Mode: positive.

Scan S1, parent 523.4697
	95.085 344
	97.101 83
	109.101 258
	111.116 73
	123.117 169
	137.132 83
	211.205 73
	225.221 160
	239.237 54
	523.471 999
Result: The ion is C33H63O4+. Likely class: Glycerolipids. Eluted at 27.7 min.
Peak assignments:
  95.085 = C7H11+
  97.101 = C7H13+
  109.101 = C8H13+
  111.116 = C8H15+
  123.117 = C9H15+
  137.132 = C10H17+
  211.205 = C14H27O+
  225.221 = C15H29O+
  239.237 = C16H31O+
  523.471 = C33H63O4+ precursor

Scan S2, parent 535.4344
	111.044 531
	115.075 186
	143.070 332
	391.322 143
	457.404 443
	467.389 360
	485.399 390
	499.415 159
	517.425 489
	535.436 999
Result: Tentative composition C33H59O5+. Eluted at 9.6 min.
Peak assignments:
  111.044 = C6H7O2+
  115.075 = C6H11O2+
  143.070 = C7H11O3+
  457.404 = C31H53O2+ (loss of C2H6O3)
  467.389 = C32H51O2+ (loss of CH8O3)
  485.399 = C32H53O3+ (loss of CH6O2)
  499.415 = C33H55O3+ (loss of 2 H2O)
  517.425 = C33H57O4+ (loss of H2O)
  535.436 = C33H59O5+ precursor

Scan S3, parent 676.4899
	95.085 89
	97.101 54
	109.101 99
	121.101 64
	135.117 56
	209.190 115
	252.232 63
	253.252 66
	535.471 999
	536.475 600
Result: PE 31:1, C36H70NO8P, [M+H]+; phosphatidylethanolamine by its class-specific fragments. Eluted at 18.0 min.
Peak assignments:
  95.085 = C7H11+
  97.101 = C7H13+
  109.101 = C8H13+
  121.101 = C9H13+
  135.117 = C10H15+
  209.190 = C14H25O+
  252.232 = C16H30NO+
  253.252 = C17H33O+
  535.471 = C34H63O4+

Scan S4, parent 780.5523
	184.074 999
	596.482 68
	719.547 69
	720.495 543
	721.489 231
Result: Level 3: PC 36:5 | C44H78NO8P | [M+H]+. Eluted at 17.2 min.
Peak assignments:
  596.482 = C42H62NO+
  720.495 = C41H71NO7P+ (loss of C3H8O)

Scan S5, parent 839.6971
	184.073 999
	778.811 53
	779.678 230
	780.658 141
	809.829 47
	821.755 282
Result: sphingomyelin; SM 44:3;O2; C49H95N2O6P; [M+H]+. Eluted at 23.3 min.
Peak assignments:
  184.073 = C5H15NO4P+
  779.678 = C47H92N2O4P+ (loss of C2H4O2)
  780.658 = C47H91NO5P+ (loss of C2H5NO)

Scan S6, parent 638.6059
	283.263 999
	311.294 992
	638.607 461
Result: The ion is C40H80NO4+. Eluted at 24.0 min.
Peak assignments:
  283.263 = C18H35O2+
  311.294 = C20H39O2+
  638.607 = C40H80NO4+ precursor

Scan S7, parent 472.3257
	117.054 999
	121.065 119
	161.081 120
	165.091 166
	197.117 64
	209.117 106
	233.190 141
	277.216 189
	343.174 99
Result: C25H46NO7+; most likely C25H42O7 as [M+NH4]+. No structure assigned. Likely class: Benzene and substituted derivatives. Eluted at 6.6 min.
Candidates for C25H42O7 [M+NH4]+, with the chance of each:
  COC(=O)COCCOCCOCCOCCOc1ccc(C(C)(C)CC(C)(C)C)cc1 (in silico): 0.21
  CCCCCCCCc1ccc(OCCOCCOCCOCCOCC(=O)OC)cc1: 0.04
  other: 0.75
Peak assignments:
  117.054 = C5H9O3+
  121.065 = C8H9O+
  161.081 = C7H13O4+
  165.091 = C10H13O2+
  197.117 = C11H17O3+
  209.117 = C12H17O3+
  233.190 = C16H25O+
  277.216 = C18H29O2+
  343.174 = C17H27O7+

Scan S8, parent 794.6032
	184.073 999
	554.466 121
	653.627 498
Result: Lipid: PC O-38:5 (C46H84NO7P, [M+H]+). Only the total of carbons and double bonds is known. Eluted at 21.1 min.
Peak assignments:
  184.073 = C5H15NO4P+
  554.466 = C37H62O3+•

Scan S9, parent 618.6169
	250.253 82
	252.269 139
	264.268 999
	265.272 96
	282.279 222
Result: The ion is C41H80NO2+. Likely class: Sphingolipids. Eluted at 24.9 min.
Peak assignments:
  250.253 = C17H32N+
  252.269 = C17H34N+
  264.268 = C18H34N+
  282.279 = C18H36NO+

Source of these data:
Organism or sample type: Homo sapiens
Acquired on: LTQ Velos ETD
Sample: material: blood plasma; method: LC-MS/MS lipidomics positive mode; clinical group: reference population, no known metabolic disease
Title: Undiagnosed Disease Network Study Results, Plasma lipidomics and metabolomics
